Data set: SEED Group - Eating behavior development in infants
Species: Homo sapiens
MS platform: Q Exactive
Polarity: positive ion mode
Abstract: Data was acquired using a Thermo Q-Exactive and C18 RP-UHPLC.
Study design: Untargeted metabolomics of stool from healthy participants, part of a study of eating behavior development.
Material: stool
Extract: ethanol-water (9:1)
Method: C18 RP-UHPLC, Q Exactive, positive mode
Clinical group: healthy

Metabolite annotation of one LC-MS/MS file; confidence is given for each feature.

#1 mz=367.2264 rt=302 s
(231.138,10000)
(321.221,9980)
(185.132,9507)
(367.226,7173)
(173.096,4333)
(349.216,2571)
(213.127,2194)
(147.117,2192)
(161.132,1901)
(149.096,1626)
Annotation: Ion formula C24H31O3+; adduct and structure open.
Peak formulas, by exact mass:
  147.117 = C11H15+
  149.096 = C10H13O+
  161.132 = C12H17+
  173.096 = C12H13O+
  185.132 = C14H17+
  213.127 = C15H17O+
  231.138 = C15H19O2+
  321.221 = C23H29O+ (loss of CH2O2)
  349.216 = C24H29O2+ (loss of H2O)
  367.226 = precursor

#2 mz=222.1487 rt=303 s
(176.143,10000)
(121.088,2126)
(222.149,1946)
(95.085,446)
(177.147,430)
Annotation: Ion formula C13H20NO2+; adduct and structure open. Class: Carboxylic acids and derivatives.
Peak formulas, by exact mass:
  95.085 = C7H11+
  176.143 = C12H18N+ (loss of CH2O2)
  222.149 = precursor

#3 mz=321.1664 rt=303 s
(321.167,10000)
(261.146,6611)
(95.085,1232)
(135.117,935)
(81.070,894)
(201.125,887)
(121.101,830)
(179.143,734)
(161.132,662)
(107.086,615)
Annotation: Ion C16H26NaO5+, likely [M+Na]+ of C16H26O5; structure open.
Peak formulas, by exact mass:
  81.070 = C6H9+
  95.085 = C7H11+
  107.086 = C8H11+
  135.117 = C10H15+
  161.132 = C12H17+
  179.143 = C12H19O+
  201.125 = C12H18NaO+
  261.146 = C14H22NaO3+ (loss of C2H4O2)
  321.167 = precursor

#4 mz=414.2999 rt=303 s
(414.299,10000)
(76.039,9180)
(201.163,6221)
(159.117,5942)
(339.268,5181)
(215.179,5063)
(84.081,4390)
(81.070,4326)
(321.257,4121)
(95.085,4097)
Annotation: Ion formula C26H40NO3+; adduct and structure open. Class: Steroids and steroid derivatives.
Peak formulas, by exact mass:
  76.039 = C2H6NO2+
  81.070 = C6H9+
  84.081 = C5H10N+
  95.085 = C7H11+
  159.117 = C12H15+
  201.163 = C15H21+
  215.179 = C16H23+
  321.257 = C24H33+ (loss of C2H7NO3)
  339.268 = C24H35O+ (loss of C2H5NO2)
  414.299 = precursor

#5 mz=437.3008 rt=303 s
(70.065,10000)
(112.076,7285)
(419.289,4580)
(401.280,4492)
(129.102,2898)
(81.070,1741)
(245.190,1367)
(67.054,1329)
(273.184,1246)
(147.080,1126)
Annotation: Ion formula probably C24H41N2O5+.
Peak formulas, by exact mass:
  67.054 = C5H7+
  70.065 = C4H8N+
  81.070 = C6H9+
  112.076 = C6H10NO+
  129.102 = C6H13N2O+
  147.080 = C10H11O+
  245.190 = C17H25O+
  273.184 = C18H25O2+
  401.280 = C24H37N2O3+ (loss of 2 H2O)
  419.289 = C24H39N2O4+ (loss of H2O)

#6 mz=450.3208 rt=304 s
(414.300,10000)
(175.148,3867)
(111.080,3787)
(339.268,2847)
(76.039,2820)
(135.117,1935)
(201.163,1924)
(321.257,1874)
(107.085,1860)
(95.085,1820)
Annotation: Putatively Glycoursodeoxycholic acid (C26H43NO5, [M+H]+): O=C(O)CNC(=O)CCC(C)C1CCC2C3C(O)CC4CC(O)CCC4(C)C3CCC12C The isomer glycodeoxycholic acid (CC(CCC(=O)NCC(=O)O)C1CCC2C3CCC4CC(O)CCC4(C)C3CC(O)C12C) fits about as well. (Steroids and steroid derivatives).
Peak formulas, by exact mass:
  76.039 = C2H6NO2+
  95.085 = C7H11+
  107.085 = C8H11+
  135.117 = C10H15+
  175.148 = C13H19+
  201.163 = C15H21+
  321.257 = C24H33+
  339.268 = C24H35O+
  414.300 = C26H40NO3+ (loss of 2 H2O)

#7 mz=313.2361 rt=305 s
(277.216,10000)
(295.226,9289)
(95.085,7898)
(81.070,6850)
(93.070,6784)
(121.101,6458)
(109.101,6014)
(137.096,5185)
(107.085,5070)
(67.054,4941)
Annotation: Ion formula C18H33O4+; adduct and structure open.
Peak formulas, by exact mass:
  67.054 = C5H7+
  81.070 = C6H9+
  93.070 = C7H9+
  95.085 = C7H11+
  107.085 = C8H11+
  109.101 = C8H13+
  137.096 = C9H13O+
  277.216 = C18H29O2+ (loss of 2 H2O)
  295.226 = C18H31O3+ (loss of H2O)

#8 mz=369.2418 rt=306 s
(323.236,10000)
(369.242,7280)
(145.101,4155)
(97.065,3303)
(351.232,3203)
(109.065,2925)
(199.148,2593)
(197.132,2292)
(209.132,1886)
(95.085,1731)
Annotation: Ion formula C24H33O3+; adduct and structure open. Class: Steroids and steroid derivatives.
Peak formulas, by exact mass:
  95.085 = C7H11+
  97.065 = C6H9O+
  109.065 = C7H9O+
  145.101 = C11H13+
  197.132 = C15H17+
  199.148 = C15H19+
  209.132 = C16H17+
  323.236 = C23H31O+ (loss of CH2O2)
  351.232 = C24H31O2+ (loss of H2O)
  369.242 = precursor

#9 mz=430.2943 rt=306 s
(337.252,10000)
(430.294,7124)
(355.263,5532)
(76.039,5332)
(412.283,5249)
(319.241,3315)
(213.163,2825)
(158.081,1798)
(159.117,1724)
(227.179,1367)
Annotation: Ion formula C26H40NO4+; adduct and structure open. Class: Steroids and steroid derivatives.
Peak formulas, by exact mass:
  76.039 = C2H6NO2+
  158.081 = C7H12NO3+
  159.117 = C12H15+
  213.163 = C16H21+
  227.179 = C17H23+
  319.241 = C24H31+
  337.252 = C24H33O+ (loss of C2H7NO3)
  355.263 = C24H35O2+ (loss of C2H5NO2)
  412.283 = C26H38NO3+ (loss of H2O)
  430.294 = precursor

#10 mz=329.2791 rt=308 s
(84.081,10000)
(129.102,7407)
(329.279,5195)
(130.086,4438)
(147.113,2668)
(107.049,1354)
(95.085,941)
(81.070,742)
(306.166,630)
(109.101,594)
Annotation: Ion C18H37N2O3+, likely [M+H]+ of C18H36N2O3; structure open. Class: Carboxylic acids and derivatives.
Candidates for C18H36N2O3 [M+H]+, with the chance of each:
  Lys-C12:0, CCCCCCCCCCCC(=O)NC(CCCCN)C(=O)O 0.28
  Lauroyl Lysine, CCCCCCCCCCCC(=O)NCCCCC(N)C(=O)O 0.05
  not listed 0.67
Peak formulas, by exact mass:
  81.070 = C6H9+
  84.081 = C5H10N+
  95.085 = C7H11+
  107.049 = C7H7O+
  109.101 = C8H13+
  129.102 = C6H13N2O+
  130.086 = C6H12NO2+
  147.113 = C6H15N2O2+
  329.279 = precursor

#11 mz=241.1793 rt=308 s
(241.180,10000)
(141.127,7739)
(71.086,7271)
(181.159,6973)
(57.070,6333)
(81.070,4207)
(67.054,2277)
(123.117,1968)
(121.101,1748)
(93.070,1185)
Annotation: Ion formula C14H25O3+; adduct and structure open.
Peak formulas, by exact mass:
  57.070 = C4H9+
  67.054 = C5H7+
  71.086 = C5H11+
  81.070 = C6H9+
  93.070 = C7H9+
  123.117 = C9H15+
  141.127 = C9H17O+
  181.159 = C12H21O+ (loss of C2H4O2)
  241.180 = precursor

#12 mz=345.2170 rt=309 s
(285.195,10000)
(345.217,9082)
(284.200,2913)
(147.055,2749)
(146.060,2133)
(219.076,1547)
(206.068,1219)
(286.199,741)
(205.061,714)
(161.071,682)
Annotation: Ion C20H29N2O3+, likely [M+H]+ of C20H28N2O3; structure open.
Peak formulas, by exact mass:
  146.060 = C9H8NO+
  147.055 = C8H7N2O+
  161.071 = C9H9N2O+
  205.061 = C10H9N2O3+
  206.068 = C10H10N2O3+•
  219.076 = C11H11N2O3+
  284.200 = C19H26NO+ (loss of CH3NO2)
  285.195 = C18H25N2O+ (loss of C2H4O2)
  345.217 = precursor

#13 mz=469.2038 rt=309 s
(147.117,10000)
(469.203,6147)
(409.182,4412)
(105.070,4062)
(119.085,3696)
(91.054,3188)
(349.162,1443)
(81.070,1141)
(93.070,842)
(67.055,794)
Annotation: Ion C21H34NaO10+, likely [M+Na]+ of C21H34O10; structure open. Class: Carboxylic acids and derivatives.
Peak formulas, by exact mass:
  67.055 = C5H7+
  81.070 = C6H9+
  91.054 = C7H7+
  93.070 = C7H9+
  105.070 = C8H9+
  119.085 = C9H11+
  147.117 = C11H15+
  349.162 = C17H26NaO6+
  409.182 = C19H30NaO8+ (loss of C2H4O2)
  469.203 = precursor

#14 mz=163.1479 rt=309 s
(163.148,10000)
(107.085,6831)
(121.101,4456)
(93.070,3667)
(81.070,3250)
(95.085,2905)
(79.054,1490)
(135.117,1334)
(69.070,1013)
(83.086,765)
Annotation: Ion formula C12H19+; adduct and structure open.
Peak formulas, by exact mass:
  69.070 = C5H9+ (loss of C7H10)
  79.054 = C6H7+ (loss of C6H12)
  81.070 = C6H9+ (loss of C6H10)
  83.086 = C6H11+ (loss of C6H8)
  93.070 = C7H9+ (loss of C5H10)
  95.085 = C7H11+ (loss of C5H8)
  107.085 = C8H11+ (loss of C4H8)
  135.117 = C10H15+ (loss of C2H4)
  163.148 = precursor

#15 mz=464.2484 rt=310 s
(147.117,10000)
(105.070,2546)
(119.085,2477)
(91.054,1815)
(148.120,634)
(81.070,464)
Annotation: Ion C21H38NO10+, likely [M+NH4]+ of C21H34O10; structure open. Class: Carboxylic acids and derivatives.
Peak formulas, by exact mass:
  81.070 = C6H9+
  91.054 = C7H7+
  105.070 = C8H9+
  119.085 = C9H11+
  147.117 = C11H15+

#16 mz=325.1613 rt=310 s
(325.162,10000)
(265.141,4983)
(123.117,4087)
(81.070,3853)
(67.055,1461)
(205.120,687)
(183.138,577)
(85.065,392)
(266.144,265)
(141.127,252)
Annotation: Ion C15H26NaO6+, likely [M+Na]+ of C15H26O6; structure open. Class: Carboxylic acids and derivatives.
Candidates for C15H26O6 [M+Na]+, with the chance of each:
  (3,6-diacetyloxy-2,4-dimethylheptyl) acetate, CC(=O)OCC(C)C(OC(C)=O)C(C)CC(C)OC(C)=O 0.05
  [(3R,4S,6R)-4,6-diacetyloxy-7-methyloctan-3-yl] acetate, CCC(OC(C)=O)C(CC(OC(C)=O)C(C)C)OC(C)=O 0.04
  CCCCCC(OC(C)=O)C(CCOC(C)=O)OC(C)=O (in silico) 0.03
  not listed 0.88
Peak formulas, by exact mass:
  67.055 = C5H7+
  81.070 = C6H9+
  85.065 = C5H9O+
  123.117 = C9H15+
  141.127 = C9H17O+
  183.138 = C11H19O2+
  205.120 = C11H18NaO2+
  265.141 = C13H22NaO4+ (loss of C2H4O2)
  325.162 = precursor

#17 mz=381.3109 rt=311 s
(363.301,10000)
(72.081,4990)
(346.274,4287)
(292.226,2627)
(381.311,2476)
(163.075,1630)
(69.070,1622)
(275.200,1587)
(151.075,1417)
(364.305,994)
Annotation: Ion C22H41N2O3+, likely [M+H]+ of C22H40N2O3; structure open.
Peak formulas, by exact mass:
  69.070 = C5H9+
  72.081 = C4H10N+
  151.075 = C9H11O2+
  163.075 = C10H11O2+
  292.226 = C18H30NO2+ (loss of C4H11NO)
  346.274 = C22H36NO2+ (loss of H2O + NH3)
  363.301 = C22H39N2O2+ (loss of H2O)
  381.311 = precursor

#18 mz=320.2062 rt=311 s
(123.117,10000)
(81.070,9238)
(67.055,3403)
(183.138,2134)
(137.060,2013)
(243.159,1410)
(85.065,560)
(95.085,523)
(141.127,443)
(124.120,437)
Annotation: Ion C15H30NO6+, likely [M+NH4]+ of C15H26O6; structure open.
Candidates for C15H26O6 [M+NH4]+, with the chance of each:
  2,2-bis(acetyloxymethyl)heptyl acetate, CCCCCC(COC(C)=O)(COC(C)=O)COC(C)=O 0.32
  (6,7-diacetyloxy-5-ethylheptyl) acetate, CCC(CCCCOC(C)=O)C(COC(C)=O)OC(C)=O 0.04
  CCCCCCC(OC(C)=O)C(COC(C)=O)OC(C)=O (in silico) 0.04
  not listed 0.60
Peak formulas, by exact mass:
  67.055 = C5H7+
  81.070 = C6H9+
  85.065 = C5H9O+
  95.085 = C7H11+
  123.117 = C9H15+
  137.060 = C8H9O2+
  141.127 = C9H17O+
  183.138 = C11H19O2+
  243.159 = C13H23O4+ (loss of C2H7NO2)

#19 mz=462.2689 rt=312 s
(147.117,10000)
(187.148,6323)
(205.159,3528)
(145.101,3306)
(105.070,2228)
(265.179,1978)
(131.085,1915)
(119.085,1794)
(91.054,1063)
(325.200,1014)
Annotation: Ion C22H40NO9+, likely [M+NH4]+ of C22H36O9; structure open. Class: Carboxylic acids and derivatives.
Peak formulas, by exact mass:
  91.054 = C7H7+
  105.070 = C8H9+
  119.085 = C9H11+
  131.085 = C10H11+
  145.101 = C11H13+
  147.117 = C11H15+
  187.148 = C14H19+
  205.159 = C14H21O+
  265.179 = C16H25O3+
  325.200 = C18H29O5+

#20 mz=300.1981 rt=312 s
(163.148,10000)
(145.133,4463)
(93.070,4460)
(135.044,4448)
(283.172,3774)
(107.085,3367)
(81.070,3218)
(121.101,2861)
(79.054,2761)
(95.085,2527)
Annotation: Ion formula C16H30NO2S+; adduct and structure open.
Peak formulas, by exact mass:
  79.054 = C6H7+
  81.070 = C6H9+
  93.070 = C7H9+
  95.085 = C7H11+
  107.085 = C8H11+
  135.044 = C8H7O2+
  163.148 = C12H19+
  283.172 = C16H27O2S+ (loss of NH3)

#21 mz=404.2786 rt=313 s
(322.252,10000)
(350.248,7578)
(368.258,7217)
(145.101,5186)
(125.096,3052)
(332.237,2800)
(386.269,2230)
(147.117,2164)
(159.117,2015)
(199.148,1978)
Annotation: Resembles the [M+H]+ spectrum of 3a-7,12-diketo-cholanic-acid (CC(CCC(=O)O)C1CCC2C3C(=O)CC4CC(O)CCC4(C)C3CC(=O)C12C, m/z 405.2636); the precursor differs by +HN -O. That gives C24H37NO4 ([M+H]+). Suggests O replaced by NH (such as acid to amide). The formula is firmer than the structure.
Peak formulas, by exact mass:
  145.101 = C11H13+
  147.117 = C11H15+
  159.117 = C12H15+
  199.148 = C15H19+
  322.252 = C23H32N+ (loss of CH6O4)
  332.237 = C24H30N+ (loss of H8O4)
  350.248 = C24H32NO+ (loss of 3 H2O)
  368.258 = C24H34NO2+ (loss of 2 H2O)
  386.269 = C24H36NO3+ (loss of H2O)

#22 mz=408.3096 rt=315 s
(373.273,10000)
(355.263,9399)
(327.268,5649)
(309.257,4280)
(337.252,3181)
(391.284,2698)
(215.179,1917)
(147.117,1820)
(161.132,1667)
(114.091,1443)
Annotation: Ion formula C24H42NO4+; adduct and structure open. Class: Steroids and steroid derivatives.
Peak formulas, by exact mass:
  147.117 = C11H15+
  161.132 = C12H17+
  215.179 = C16H23+
  309.257 = C23H33+ (loss of CH9NO4)
  327.268 = C23H35O+ (loss of CH7NO3)
  337.252 = C24H33O+ (loss of H9NO3)
  355.263 = C24H35O2+ (loss of 2 H2O + NH3)
  373.273 = C24H37O3+ (loss of H2O + NH3)
  391.284 = C24H39O4+ (loss of NH3)

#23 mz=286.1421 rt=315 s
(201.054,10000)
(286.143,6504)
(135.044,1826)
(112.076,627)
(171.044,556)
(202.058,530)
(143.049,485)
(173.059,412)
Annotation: Level 2: Piperine | C17H19NO3 | [M+H]+ | O=C(C=CC=Cc1ccc2c(c1)OCO2)N1CCCCC1. Compound class: Alkaloids and derivatives.
Peak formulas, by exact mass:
  112.076 = C6H10NO+ (*C(=O)N1CCCCC1)
  135.044 = C8H7O2+
  143.049 = C10H7O+
  171.044 = C11H7O2+
  173.059 = C11H9O2+ (*C=CC=Cc1ccc2c(c1)OCO2)
  201.054 = C12H9O3+ (*C(=O)C=CC=Cc1ccc2c(c1)OCO2)
  286.143 = precursor

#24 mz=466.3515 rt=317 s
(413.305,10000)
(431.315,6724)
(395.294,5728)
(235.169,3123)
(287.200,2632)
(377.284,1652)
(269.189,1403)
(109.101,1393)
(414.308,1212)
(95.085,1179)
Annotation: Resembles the [M+NH4]+ spectrum of trihydroxycholestanoic acid (CC(CCCC(C)C1CCC2C3C(O)CC4CC(O)CCC4(C)C3CC(O)C12C)C(=O)O, m/z 468.3684); the precursor differs by -H2. Formula C27H44O5, [M+NH4]+. The link is tentative.
Peak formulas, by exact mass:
  95.085 = C7H11+
  109.101 = C8H13+
  235.169 = C15H23O2+
  377.284 = C27H37O+ (loss of H11NO4)
  395.294 = C27H39O2+ (loss of H9NO3)
  413.305 = C27H41O3+ (loss of 2 H2O + NH3)
  431.315 = C27H43O4+ (loss of H2O + NH3)

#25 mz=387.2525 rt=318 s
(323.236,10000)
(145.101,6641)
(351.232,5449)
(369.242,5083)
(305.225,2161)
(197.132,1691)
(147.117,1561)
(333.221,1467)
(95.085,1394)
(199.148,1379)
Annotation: Ion formula C24H35O4+; adduct and structure open. Class: Steroids and steroid derivatives.
Peak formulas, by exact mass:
  95.085 = C7H11+
  145.101 = C11H13+
  147.117 = C11H15+
  197.132 = C15H17+
  199.148 = C15H19+
  305.225 = C23H29+ (loss of CH6O4)
  323.236 = C23H31O+ (loss of CH2O2 + H2O)
  333.221 = C24H29O+ (loss of 3 H2O)
  351.232 = C24H31O2+ (loss of 2 H2O)
  369.242 = C24H33O3+ (loss of H2O)

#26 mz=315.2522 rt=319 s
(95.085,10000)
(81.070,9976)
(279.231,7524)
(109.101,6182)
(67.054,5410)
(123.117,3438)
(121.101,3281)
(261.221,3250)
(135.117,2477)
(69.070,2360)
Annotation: Ion C18H35O4+, likely [M+H]+ of C18H34O4; structure open.
Candidates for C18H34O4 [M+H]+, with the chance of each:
  18-hydroxy-(9,10)-epoxy-octadecanoate, O=C(O)CCCCCCCC1OC1CCCCCCCCO 0.10
  not listed 0.90
Peak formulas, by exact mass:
  67.054 = C5H7+
  69.070 = C5H9+
  81.070 = C6H9+
  95.085 = C7H11+
  109.101 = C8H13+
  123.117 = C9H15+
  135.117 = C10H15+
  261.221 = C18H29O+ (loss of 3 H2O)
  279.231 = C18H31O2+ (loss of 2 H2O)

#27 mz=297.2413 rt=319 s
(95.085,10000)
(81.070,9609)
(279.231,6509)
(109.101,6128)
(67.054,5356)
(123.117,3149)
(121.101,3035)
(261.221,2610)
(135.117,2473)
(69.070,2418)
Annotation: Ion formula C18H33O3+; adduct and structure open.
Peak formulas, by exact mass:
  67.054 = C5H7+
  69.070 = C5H9+
  81.070 = C6H9+
  95.085 = C7H11+
  109.101 = C8H13+
  123.117 = C9H15+
  135.117 = C10H15+
  261.221 = C18H29O+ (loss of 2 H2O)
  279.231 = C18H31O2+ (loss of H2O)

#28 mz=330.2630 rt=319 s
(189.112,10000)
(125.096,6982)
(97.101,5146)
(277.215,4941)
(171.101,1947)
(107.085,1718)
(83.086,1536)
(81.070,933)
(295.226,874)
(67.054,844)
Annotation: Ion formula C18H36NO4+; adduct and structure open. Class: Fatty Acyls.
Peak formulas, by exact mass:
  67.054 = C5H7+
  81.070 = C6H9+
  83.086 = C6H11+
  97.101 = C7H13+
  107.085 = C8H11+
  125.096 = C8H13O+
  171.101 = C9H15O3+
  189.112 = C9H17O4+
  277.215 = C18H29O2+ (loss of 2 H2O + NH3)
  295.226 = C18H31O3+ (loss of H2O + NH3)

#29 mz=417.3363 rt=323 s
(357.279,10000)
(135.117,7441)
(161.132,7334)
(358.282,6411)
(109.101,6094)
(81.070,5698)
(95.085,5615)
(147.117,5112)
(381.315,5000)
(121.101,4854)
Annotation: Ion formula C27H45O3+; adduct and structure open.
Peak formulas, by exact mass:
  81.070 = C6H9+
  95.085 = C7H11+
  109.101 = C8H13+
  135.117 = C10H15+
  147.117 = C11H15+
  161.132 = C12H17+
  357.279 = C24H37O2+ (loss of C3H8O)
  381.315 = C27H41O+ (loss of 2 H2O)

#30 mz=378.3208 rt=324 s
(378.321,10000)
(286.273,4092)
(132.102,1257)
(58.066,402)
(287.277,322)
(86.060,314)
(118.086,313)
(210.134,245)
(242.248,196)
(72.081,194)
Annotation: Ion formula C20H44NO5+; adduct and structure open.
Peak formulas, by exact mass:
  58.066 = C3H8N+
  72.081 = C4H10N+
  86.060 = C4H8NO+
  118.086 = C5H12NO2+
  132.102 = C6H14NO2+
  210.134 = C8H20NO5+
  242.248 = C15H32NO+
  286.273 = C17H36NO2+ (loss of C3H8O3)
  378.321 = precursor

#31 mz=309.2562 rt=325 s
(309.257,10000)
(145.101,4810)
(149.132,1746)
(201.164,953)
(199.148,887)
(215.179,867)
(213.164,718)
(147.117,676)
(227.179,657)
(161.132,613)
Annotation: Ion formula C23H33+; adduct and structure open. Possibly formed in the source.
Peak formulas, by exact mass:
  145.101 = C11H13+
  147.117 = C11H15+
  149.132 = C11H17+
  161.132 = C12H17+
  199.148 = C15H19+
  201.164 = C15H21+
  213.164 = C16H21+ (loss of C7H12)
  215.179 = C16H23+ (loss of C7H10)
  227.179 = C17H23+ (loss of C6H10)
  309.257 = precursor

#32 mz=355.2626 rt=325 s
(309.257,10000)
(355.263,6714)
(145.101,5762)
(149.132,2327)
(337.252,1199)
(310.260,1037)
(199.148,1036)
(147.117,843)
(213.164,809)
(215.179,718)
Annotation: Ion formula C24H35O2+; adduct and structure open. Class: Steroids and steroid derivatives.
Peak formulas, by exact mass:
  145.101 = C11H13+
  147.117 = C11H15+
  149.132 = C11H17+
  199.148 = C15H19+
  213.164 = C16H21+
  215.179 = C16H23+
  309.257 = C23H33+ (loss of CH2O2)
  337.252 = C24H33O+ (loss of H2O)
  355.263 = precursor

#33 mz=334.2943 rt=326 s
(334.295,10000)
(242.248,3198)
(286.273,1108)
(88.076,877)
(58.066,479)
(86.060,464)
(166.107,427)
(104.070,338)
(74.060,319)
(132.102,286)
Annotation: Ion formula C18H40NO4+; adduct and structure open. Class: Organonitrogen compounds.
Peak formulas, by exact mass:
  58.066 = C3H8N+
  74.060 = C3H8NO+
  86.060 = C4H8NO+
  88.076 = C4H10NO+
  104.070 = C4H10NO2+
  132.102 = C6H14NO2+
  166.107 = C6H16NO4+
  242.248 = C15H32NO+ (loss of C3H8O3)
  286.273 = C17H36NO2+ (loss of CH4O2)
  334.295 = precursor

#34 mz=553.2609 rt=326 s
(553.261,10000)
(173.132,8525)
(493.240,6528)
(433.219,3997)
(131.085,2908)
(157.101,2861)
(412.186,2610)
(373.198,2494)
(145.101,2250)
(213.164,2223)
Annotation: Ion C26H42NaO11+, likely [M+Na]+ of C26H42O11; structure open.
Peak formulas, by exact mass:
  131.085 = C10H11+
  145.101 = C11H13+
  157.101 = C12H13+
  173.132 = C13H17+
  213.164 = C16H21+
  373.198 = C20H30NaO5+
  412.186 = C24H28O6+•
  433.219 = C22H34NaO7+
  493.240 = C24H38NaO9+ (loss of C2H4O2)
  553.261 = precursor

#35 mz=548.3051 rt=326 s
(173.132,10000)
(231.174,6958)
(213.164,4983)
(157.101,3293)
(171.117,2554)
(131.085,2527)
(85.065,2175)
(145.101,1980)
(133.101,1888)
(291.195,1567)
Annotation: Ion C26H46NO11+, likely [M+NH4]+ of C26H42O11; structure open.
Peak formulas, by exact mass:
  85.065 = C5H9O+
  131.085 = C10H11+
  133.101 = C10H13+
  145.101 = C11H13+
  157.101 = C12H13+
  171.117 = C13H15+
  173.132 = C13H17+
  213.164 = C16H21+
  231.174 = C16H23O+
  291.195 = C18H27O3+

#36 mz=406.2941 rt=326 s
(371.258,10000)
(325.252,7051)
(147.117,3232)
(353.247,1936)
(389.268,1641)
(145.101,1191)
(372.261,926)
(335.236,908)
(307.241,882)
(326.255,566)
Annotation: Ion formula C24H40NO4+; adduct and structure open. Class: Steroids and steroid derivatives.
Peak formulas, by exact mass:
  145.101 = C11H13+
  147.117 = C11H15+
  307.241 = C23H31+ (loss of CH9NO4)
  325.252 = C23H33O+ (loss of CH7NO3)
  335.236 = C24H31O+ (loss of H9NO3)
  353.247 = C24H33O2+ (loss of 2 H2O + NH3)
  371.258 = C24H35O3+ (loss of H2O + NH3)
  389.268 = C24H37O4+ (loss of NH3)

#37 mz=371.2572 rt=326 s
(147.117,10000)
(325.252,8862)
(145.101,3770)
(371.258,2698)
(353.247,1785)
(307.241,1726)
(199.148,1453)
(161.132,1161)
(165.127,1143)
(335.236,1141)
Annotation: Ion formula C24H35O3+; adduct and structure open. Class: Steroids and steroid derivatives.
Peak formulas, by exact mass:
  145.101 = C11H13+
  147.117 = C11H15+
  161.132 = C12H17+
  165.127 = C11H17O+
  199.148 = C15H19+
  307.241 = C23H31+ (loss of CH2O2 + H2O)
  325.252 = C23H33O+ (loss of CH2O2)
  335.236 = C24H31O+ (loss of 2 H2O)
  353.247 = C24H33O2+ (loss of H2O)
  371.258 = precursor

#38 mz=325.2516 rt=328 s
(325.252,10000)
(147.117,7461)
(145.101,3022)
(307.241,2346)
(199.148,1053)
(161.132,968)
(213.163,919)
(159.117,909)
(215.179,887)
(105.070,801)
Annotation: Ion formula C23H33O+; adduct and structure open. May be an in-source fragment of 36.
Peak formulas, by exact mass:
  105.070 = C8H9+
  145.101 = C11H13+
  147.117 = C11H15+
  159.117 = C12H15+
  161.132 = C12H17+
  199.148 = C15H19+
  213.163 = C16H21+
  215.179 = C16H23+
  307.241 = C23H31+ (loss of H2O)
  325.252 = precursor
